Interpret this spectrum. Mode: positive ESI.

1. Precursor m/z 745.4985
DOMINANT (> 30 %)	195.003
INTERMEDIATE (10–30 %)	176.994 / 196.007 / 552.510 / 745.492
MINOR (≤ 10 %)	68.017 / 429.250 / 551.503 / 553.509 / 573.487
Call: Tentative composition C38H75NaO10P+. RT = 15.0 min

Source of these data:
MS platform: maXis
Study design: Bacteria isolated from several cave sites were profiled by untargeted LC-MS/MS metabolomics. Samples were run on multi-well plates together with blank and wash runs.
Run type: blank
Project: Cave Bacteria Metabolic Profiling
Repository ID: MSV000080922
